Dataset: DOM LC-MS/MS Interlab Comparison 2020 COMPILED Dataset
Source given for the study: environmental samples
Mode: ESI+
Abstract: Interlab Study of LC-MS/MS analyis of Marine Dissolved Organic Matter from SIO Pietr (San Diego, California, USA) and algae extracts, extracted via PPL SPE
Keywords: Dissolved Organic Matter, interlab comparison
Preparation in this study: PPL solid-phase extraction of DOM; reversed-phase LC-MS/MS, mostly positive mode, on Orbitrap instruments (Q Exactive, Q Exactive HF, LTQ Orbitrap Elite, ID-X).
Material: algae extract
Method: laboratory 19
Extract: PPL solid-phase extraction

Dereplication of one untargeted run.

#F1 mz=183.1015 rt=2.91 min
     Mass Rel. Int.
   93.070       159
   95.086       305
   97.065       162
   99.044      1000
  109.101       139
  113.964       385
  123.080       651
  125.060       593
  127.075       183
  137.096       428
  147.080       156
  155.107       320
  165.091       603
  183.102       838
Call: The ion is C10H15O3+.
Fragment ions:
- 93.070 = C7H9+
- 95.086 = C7H11+
- 97.065 = C6H9O+
- 99.044 = C5H7O2+
- 109.101 = C8H13+
- 125.060 = C7H9O2+
- 127.075 = C7H11O2+
- 147.080 = C10H11O+
- 155.107 = C9H15O2+
- 165.091 = C10H13O2+
- 183.102 = C10H15O3+ precursor

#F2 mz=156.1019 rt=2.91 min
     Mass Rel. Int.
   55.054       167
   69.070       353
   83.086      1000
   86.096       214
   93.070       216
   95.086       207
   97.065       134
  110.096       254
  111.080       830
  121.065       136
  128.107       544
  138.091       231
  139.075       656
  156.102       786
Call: The ion is C8H14NO2+.
Fragment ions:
- 55.054 = C4H7+
- 69.070 = C5H9+
- 83.086 = C6H11+
- 86.096 = C5H12N+
- 93.070 = C7H9+
- 95.086 = C7H11+
- 97.065 = C6H9O+
- 110.096 = C7H12N+
- 111.080 = C7H11O+
- 121.065 = C8H9O+
- 128.107 = C7H14NO+
- 138.091 = C8H12NO+
- 139.075 = C8H11O2+
- 156.102 = C8H14NO2+ precursor

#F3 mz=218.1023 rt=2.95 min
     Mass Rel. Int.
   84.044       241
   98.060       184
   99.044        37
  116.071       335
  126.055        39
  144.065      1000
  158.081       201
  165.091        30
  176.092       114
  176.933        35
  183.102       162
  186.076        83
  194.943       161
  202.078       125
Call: Ion C9H16NO5+, likely [M+H]+ of C9H15NO5; structure open. Class: Carboxylic acids and derivatives.
Structure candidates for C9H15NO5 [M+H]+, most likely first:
- dimethyl (2S)-2-acetamidopentanedioate, COC(=O)CCC(NC(C)=O)C(=O)OC: 0.14
- 2-(propanoylamino)hexanedioic acid, CCC(=O)NC(CCCC(=O)O)C(=O)O (in silico): 0.05
- other: 0.81
Fragment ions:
- 84.044 = C4H6NO+
- 98.060 = C5H8NO+
- 116.071 = C5H10NO2+
- 144.065 = C6H10NO3+
- 158.081 = C7H12NO3+
- 176.092 = C7H14NO4+
- 186.076 = C8H12NO4+

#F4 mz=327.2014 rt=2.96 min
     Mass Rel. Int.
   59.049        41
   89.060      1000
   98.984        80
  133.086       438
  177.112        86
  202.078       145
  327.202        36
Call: heptaethylene glycol, OCCOCCOCCOCCOCCOCCOCCO; C14H30O8, [M+H]+. No standard was run. Class: Organooxygen compounds.
Structure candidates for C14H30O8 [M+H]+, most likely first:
- heptaethylene glycol, OCCOCCOCCOCCOCCOCCOCCO: 0.96
- other: 0.04
Fragment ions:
- 59.049 = C3H7O+
- 89.060 = C4H9O2+ from *CCOCCO
- 133.086 = C6H13O3+ from *CCOCCOCCO
- 177.112 = C8H17O4+ from *CCOCCOCCOCCO
- 327.202 = C14H31O8+ precursor

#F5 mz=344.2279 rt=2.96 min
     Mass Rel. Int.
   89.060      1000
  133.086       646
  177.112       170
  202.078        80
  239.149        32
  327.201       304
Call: heptaethylene glycol, OCCOCCOCCOCCOCCOCCOCCO; C14H30O8, [M+NH4]+. No standard was run. Class: Organooxygen compounds.
Structure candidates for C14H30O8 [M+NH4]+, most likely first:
- heptaethylene glycol, OCCOCCOCCOCCOCCOCCOCCO: 0.96
- other: 0.04
Fragment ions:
- 89.060 = C4H9O2+ from *CCOCCO
- 133.086 = C6H13O3+ from *CCOCCOCCO
- 177.112 = C8H17O4+ from *CCOCCOCCOCCO
- 327.201 = C14H31O8+

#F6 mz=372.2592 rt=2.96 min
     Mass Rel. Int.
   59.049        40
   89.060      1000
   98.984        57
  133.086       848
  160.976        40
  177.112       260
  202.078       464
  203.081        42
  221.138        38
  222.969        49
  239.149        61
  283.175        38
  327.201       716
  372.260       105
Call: Ion C16H38NO8+, likely [M+NH4]+ of C16H34O8; structure open. Class: Organooxygen compounds.
Structure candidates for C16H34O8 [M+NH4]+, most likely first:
- CCOCCOCCOCCOCCOCCOCCOCCO: 0.20
- other: 0.80
Fragment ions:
- 89.060 = C4H9O2+
- 133.086 = C6H13O3+
- 177.112 = C8H17O4+
- 239.149 = C10H23O6+
- 327.201 = C14H31O8+
- 372.260 = C16H38NO8+ precursor

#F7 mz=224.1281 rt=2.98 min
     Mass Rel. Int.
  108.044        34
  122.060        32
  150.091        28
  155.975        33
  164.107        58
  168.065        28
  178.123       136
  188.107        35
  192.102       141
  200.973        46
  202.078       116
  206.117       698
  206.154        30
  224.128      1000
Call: The ion is C12H18NO3+.
Fragment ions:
- 108.044 = C6H6NO+
- 122.060 = C7H8NO+
- 150.091 = C9H12NO+
- 164.107 = C10H14NO+
- 178.123 = C11H16NO+
- 188.107 = C12H14NO+
- 192.102 = C11H14NO2+
- 206.117 = C12H16NO2+
- 224.128 = C12H18NO3+ precursor

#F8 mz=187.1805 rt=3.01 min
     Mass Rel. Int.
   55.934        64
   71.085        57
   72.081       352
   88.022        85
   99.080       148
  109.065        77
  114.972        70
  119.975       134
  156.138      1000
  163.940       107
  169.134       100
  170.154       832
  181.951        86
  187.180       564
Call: Ion C10H23N2O+, likely [M+H]+ of C10H22N2O; structure open.
Fragment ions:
- 71.085 = C5H11+
- 72.081 = C4H10N+
- 99.080 = C6H11O+
- 156.138 = C9H18NO+
- 170.154 = C10H20NO+
- 187.180 = C10H23N2O+ precursor

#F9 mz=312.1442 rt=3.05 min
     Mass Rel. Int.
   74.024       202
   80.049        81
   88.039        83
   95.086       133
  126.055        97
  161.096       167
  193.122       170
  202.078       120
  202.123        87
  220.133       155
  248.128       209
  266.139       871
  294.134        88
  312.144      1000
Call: [M+H]+ of 3-Pyrrolidineacetic acid, 2-carboxy-4-[(1Z,3E,5R)-5-carboxy-1-methyl-1,3-hexadien-1-yl]-, (2S,3S,4S)- (C15H21NO6); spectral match. CC(C=CC=C(C)C1CNC(C(=O)O)C1CC(=O)O)C(=O)O No standard was run, so an isomer is possible. Class: Organic acids and derivatives > Carboxylic acids and derivatives.
Fragment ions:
- 74.024 = C2H4NO2+
- 80.049 = C5H6N+
- 88.039 = C3H6NO2+
- 95.086 = C7H11+
- 126.055 = C6H8NO2+
- 161.096 = C11H13O+
- 193.122 = C12H17O2+
- 202.123 = C13H16NO+
- 220.133 = C13H18NO2+
- 248.128 = C14H18NO3+
- 266.139 = C14H20NO4+
- 294.134 = C15H20NO5+
- 312.144 = C15H22NO6+ precursor

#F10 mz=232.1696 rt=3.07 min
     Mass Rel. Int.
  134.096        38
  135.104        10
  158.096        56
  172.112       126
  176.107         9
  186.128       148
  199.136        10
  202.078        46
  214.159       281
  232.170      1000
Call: Ion C15H22NO+, likely [M+H]+ of C15H21NO; structure open.
Fragment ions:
- 134.096 = C9H12N+
- 158.096 = C11H12N+
- 172.112 = C12H14N+
- 186.128 = C13H16N+
- 214.159 = C15H20N+
- 232.170 = C15H22NO+ precursor

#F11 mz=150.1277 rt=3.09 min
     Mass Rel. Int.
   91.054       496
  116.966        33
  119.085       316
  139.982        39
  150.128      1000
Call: The ion is C10H16N+. Class: Benzene and substituted derivatives.
Fragment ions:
- 91.054 = C7H7+
- 119.085 = C9H11+
- 150.128 = C10H16N+ precursor

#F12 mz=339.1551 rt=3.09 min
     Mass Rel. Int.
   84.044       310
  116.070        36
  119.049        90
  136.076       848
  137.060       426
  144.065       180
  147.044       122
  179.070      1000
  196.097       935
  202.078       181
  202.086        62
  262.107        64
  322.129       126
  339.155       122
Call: The ion is C16H23N2O6+. Class: Carboxylic acids and derivatives.
Fragment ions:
- 84.044 = C4H6NO+
- 119.049 = C8H7O+
- 136.076 = C8H10NO+
- 137.060 = C8H9O2+
- 144.065 = C6H10NO3+
- 147.044 = C9H7O2+
- 179.070 = C10H11O3+
- 196.097 = C10H14NO3+
- 262.107 = C14H16NO4+
- 322.129 = C16H20NO6+
- 339.155 = C16H23N2O6+ precursor

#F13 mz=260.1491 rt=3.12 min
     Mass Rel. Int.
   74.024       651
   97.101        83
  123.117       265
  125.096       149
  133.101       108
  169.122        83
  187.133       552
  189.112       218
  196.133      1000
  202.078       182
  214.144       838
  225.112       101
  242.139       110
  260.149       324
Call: Ion C12H22NO5+, likely [M+H]+ of C12H21NO5; structure open.
Fragment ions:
- 74.024 = C2H4NO2+
- 97.101 = C7H13+
- 133.101 = C10H13+
- 169.122 = C10H17O2+
- 187.133 = C10H19O3+
- 189.112 = C9H17O4+
- 196.133 = C11H18NO2+
- 214.144 = C11H20NO3+
- 225.112 = C12H17O4+
- 242.139 = C12H20NO4+
- 260.149 = C12H22NO5+ precursor

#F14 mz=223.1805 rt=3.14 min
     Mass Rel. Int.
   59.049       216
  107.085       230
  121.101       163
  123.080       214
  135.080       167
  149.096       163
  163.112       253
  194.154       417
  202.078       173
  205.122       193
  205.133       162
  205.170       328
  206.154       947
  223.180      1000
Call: Ion C13H23N2O+, likely [M+H]+ of C13H22N2O; structure open.
Fragment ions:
- 59.049 = C3H7O+
- 107.085 = C8H11+
- 135.080 = C9H11O+
- 149.096 = C10H13O+
- 163.112 = C11H15O+
- 194.154 = C12H20NO+
- 205.170 = C13H21N2+
- 206.154 = C13H20NO+
- 223.180 = C13H23N2O+ precursor

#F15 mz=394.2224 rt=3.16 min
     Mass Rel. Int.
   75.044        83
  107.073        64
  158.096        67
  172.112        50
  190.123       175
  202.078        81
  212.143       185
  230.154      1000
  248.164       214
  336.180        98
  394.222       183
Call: The ion is C21H32NO6+.
Fragment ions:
- 75.044 = C3H7O2+
- 158.096 = C11H12N+
- 172.112 = C12H14N+
- 190.123 = C12H16NO+
- 212.143 = C15H18N+
- 230.154 = C15H20NO+
- 248.164 = C15H22NO2+
- 336.180 = C18H26NO5+
- 394.222 = C21H32NO6+ precursor

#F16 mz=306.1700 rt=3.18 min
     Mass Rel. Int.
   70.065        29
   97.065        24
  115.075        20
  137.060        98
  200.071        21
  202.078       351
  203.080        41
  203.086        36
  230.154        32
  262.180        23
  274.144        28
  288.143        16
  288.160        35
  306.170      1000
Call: Ion C17H24NO4+, likely [M+H]+ of C17H23NO4; structure open.
Structure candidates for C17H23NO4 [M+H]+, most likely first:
- COC1CC=C2CCN3CCCC4(O)COC(=O)C=C4C23C1: 0.07
- stemoninoamide, CCC1C2C(CCCN3C(=O)CCC23)OC12C=C(C)C(=O)O2: 0.05
- CC1=CC(C2CCC3C4C(CCCN23)OC(=O)C4C)OC1=O: 0.03
- other: 0.85
Fragment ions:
- 70.065 = C4H8N+
- 97.065 = C6H9O+
- 115.075 = C6H11O2+
- 137.060 = C8H9O2+
- 203.086 = C16H11+
- 230.154 = C15H20NO+
- 262.180 = C16H24NO2+
- 274.144 = C16H20NO3+
- 288.160 = C17H22NO3+
- 306.170 = C17H24NO4+ precursor

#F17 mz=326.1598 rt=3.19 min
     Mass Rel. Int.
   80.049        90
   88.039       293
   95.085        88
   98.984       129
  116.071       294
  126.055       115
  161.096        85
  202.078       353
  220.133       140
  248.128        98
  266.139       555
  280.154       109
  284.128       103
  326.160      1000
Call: Ion C16H24NO6+, likely [M+H]+ of C16H23NO6; structure open. Class: Carboxylic acids and derivatives.
Fragment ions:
- 80.049 = C5H6N+
- 88.039 = C3H6NO2+
- 95.085 = C7H11+
- 116.071 = C5H10NO2+
- 126.055 = C6H8NO2+
- 161.096 = C11H13O+
- 220.133 = C13H18NO2+
- 248.128 = C14H18NO3+
- 266.139 = C14H20NO4+
- 280.154 = C15H22NO4+
- 326.160 = C16H24NO6+ precursor

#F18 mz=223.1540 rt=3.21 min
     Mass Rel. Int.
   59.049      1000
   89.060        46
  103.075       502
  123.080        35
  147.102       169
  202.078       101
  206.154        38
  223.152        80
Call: The ion is C10H23O5+. Class: Organooxygen compounds.
Fragment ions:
- 59.049 = C3H7O+
- 89.060 = C4H9O2+
- 103.075 = C5H11O2+
- 147.102 = C7H15O3+
- 223.152 = C10H23O5+ precursor

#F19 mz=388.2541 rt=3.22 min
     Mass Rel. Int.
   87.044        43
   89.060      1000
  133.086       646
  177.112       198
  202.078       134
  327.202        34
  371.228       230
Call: Octaethylene glycol, OCCOCCOCCOCCOCCOCCOCCOCCO; C16H34O9, [M+NH4]+. No standard was run. Class: Organooxygen compounds.
Structure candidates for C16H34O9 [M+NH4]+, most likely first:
- Octaethylene glycol, OCCOCCOCCOCCOCCOCCOCCOCCO: 0.90
- other: 0.10
Fragment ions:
- 87.044 = C4H7O2+
- 89.060 = C4H9O2+ from *CCOCCO
- 133.086 = C6H13O3+ from *CCOCCOCCO
- 177.112 = C8H17O4+ from *CCOCCOCCOCCO
- 371.228 = C16H35O9+

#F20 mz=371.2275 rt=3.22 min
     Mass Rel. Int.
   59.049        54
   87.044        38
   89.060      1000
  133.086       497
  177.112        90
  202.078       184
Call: Octaethylene glycol, OCCOCCOCCOCCOCCOCCOCCOCCO; C16H34O9, [M+H]+. No standard was run. Class: Organooxygen compounds.
Structure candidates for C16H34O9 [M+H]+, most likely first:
- Octaethylene glycol, OCCOCCOCCOCCOCCOCCOCCOCCO: 0.90
- other: 0.10
Fragment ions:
- 59.049 = C3H7O+
- 89.060 = C4H9O2+ from *CCOCCO
- 133.086 = C6H13O3+ from *CCOCCOCCO
- 177.112 = C8H17O4+ from *CCOCCOCCOCCO

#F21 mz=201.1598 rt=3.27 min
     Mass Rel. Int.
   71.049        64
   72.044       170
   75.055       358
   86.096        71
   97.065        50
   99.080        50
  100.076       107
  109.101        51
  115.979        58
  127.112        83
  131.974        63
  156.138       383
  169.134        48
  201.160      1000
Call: The ion is C10H21N2O2+.
Fragment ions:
- 71.049 = C4H7O+
- 72.044 = C3H6NO+
- 75.055 = C2H7N2O+
- 86.096 = C5H12N+
- 97.065 = C6H9O+
- 99.080 = C6H11O+
- 100.076 = C5H10NO+
- 109.101 = C8H13+
- 127.112 = C8H15O+
- 156.138 = C9H18NO+
- 169.134 = C9H17N2O+
- 201.160 = C10H21N2O2+ precursor

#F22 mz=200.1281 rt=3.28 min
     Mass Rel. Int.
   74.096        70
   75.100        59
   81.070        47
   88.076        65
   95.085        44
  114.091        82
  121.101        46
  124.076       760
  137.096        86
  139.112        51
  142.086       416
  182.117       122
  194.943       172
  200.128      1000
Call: The ion is C10H18NO3+.
Fragment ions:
- 74.096 = C4H12N+
- 81.070 = C6H9+
- 88.076 = C4H10NO+
- 95.085 = C7H11+
- 114.091 = C6H12NO+
- 124.076 = C7H10NO+
- 139.112 = C9H15O+
- 142.086 = C7H12NO2+
- 182.117 = C10H16NO2+
- 200.128 = C10H18NO3+ precursor

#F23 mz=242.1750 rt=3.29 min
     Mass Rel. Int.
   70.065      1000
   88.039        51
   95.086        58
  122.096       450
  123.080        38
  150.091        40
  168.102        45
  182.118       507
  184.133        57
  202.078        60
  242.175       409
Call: Ion C13H24NO3+, likely [M+H]+ of C13H23NO3; structure open.
Fragment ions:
- 70.065 = C4H8N+
- 88.039 = C3H6NO2+
- 95.086 = C7H11+
- 122.096 = C8H12N+
- 168.102 = C9H14NO2+
- 182.118 = C10H16NO2+
- 184.133 = C10H18NO2+
- 242.175 = C13H24NO3+ precursor

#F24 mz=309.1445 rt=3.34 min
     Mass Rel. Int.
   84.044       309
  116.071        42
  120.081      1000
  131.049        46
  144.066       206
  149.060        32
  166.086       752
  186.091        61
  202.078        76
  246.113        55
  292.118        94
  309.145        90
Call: Ion C15H21N2O5+, likely [M+H]+ of C15H20N2O5; structure open. Class: Carboxylic acids and derivatives.
Structure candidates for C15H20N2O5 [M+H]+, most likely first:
- COC(=O)C(N)CCC(=O)NC(Cc1ccccc1)C(=O)O (in silico): 0.16
- other: 0.84
Fragment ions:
- 84.044 = C4H6NO+
- 116.071 = C5H10NO2+
- 120.081 = C8H10N+
- 131.049 = C9H7O+
- 144.066 = C6H10NO3+
- 166.086 = C9H12NO2+
- 186.091 = C12H12NO+
- 246.113 = C14H16NO3+
- 292.118 = C15H18NO5+
- 309.145 = C15H21N2O5+ precursor

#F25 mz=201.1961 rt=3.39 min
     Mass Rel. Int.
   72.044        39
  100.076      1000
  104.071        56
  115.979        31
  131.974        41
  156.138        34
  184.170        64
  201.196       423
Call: Ion C11H25N2O+, likely [M+H]+ of C11H24N2O; structure open.
Structure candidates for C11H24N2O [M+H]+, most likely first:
- CCCCCCNCCCNC(C)=O (in silico): 0.12
- CCC(C)C(C)NCCCNC(C)=O (in silico): 0.05
- other: 0.83
Fragment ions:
- 100.076 = C5H10NO+
- 184.170 = C11H22NO+
- 201.196 = C11H25N2O+ precursor

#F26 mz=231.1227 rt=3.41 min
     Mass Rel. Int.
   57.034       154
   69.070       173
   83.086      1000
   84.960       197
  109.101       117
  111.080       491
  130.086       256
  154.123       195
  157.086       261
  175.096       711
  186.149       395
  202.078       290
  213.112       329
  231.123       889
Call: Not annotated.

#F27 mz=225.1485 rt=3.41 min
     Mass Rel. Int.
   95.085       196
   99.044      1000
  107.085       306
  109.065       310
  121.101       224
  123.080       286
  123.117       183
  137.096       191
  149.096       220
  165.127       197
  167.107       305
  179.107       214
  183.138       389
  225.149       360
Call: The ion is C13H21O3+.
Fragment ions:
- 95.085 = C7H11+
- 99.044 = C5H7O2+
- 107.085 = C8H11+
- 109.065 = C7H9O+
- 149.096 = C10H13O+
- 165.127 = C11H17O+
- 167.107 = C10H15O2+
- 179.107 = C11H15O2+
- 183.138 = C11H19O2+
- 225.149 = C13H21O3+ precursor

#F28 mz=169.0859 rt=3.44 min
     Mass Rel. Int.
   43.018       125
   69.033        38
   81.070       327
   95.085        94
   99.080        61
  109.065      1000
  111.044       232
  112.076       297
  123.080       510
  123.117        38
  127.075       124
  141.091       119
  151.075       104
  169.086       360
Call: No annotation.

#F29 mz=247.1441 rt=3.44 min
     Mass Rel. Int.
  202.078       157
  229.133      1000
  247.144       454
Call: The ion is C14H19N2O2+.
Fragment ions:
- 229.133 = C14H17N2O+
- 247.144 = C14H19N2O2+ precursor

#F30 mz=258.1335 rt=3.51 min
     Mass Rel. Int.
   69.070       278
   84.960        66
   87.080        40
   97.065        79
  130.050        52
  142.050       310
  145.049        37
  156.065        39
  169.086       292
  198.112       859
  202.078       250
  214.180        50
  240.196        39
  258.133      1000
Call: The ion is C12H20NO5+. Class: Carboxylic acids and derivatives.
Fragment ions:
- 69.070 = C5H9+
- 87.080 = C5H11O+
- 97.065 = C6H9O+
- 130.050 = C5H8NO3+
- 142.050 = C6H8NO3+
- 145.049 = C6H9O4+
- 156.065 = C7H10NO3+
- 169.086 = C9H13O3+
- 198.112 = C10H16NO3+
- 258.133 = C12H20NO5+ precursor
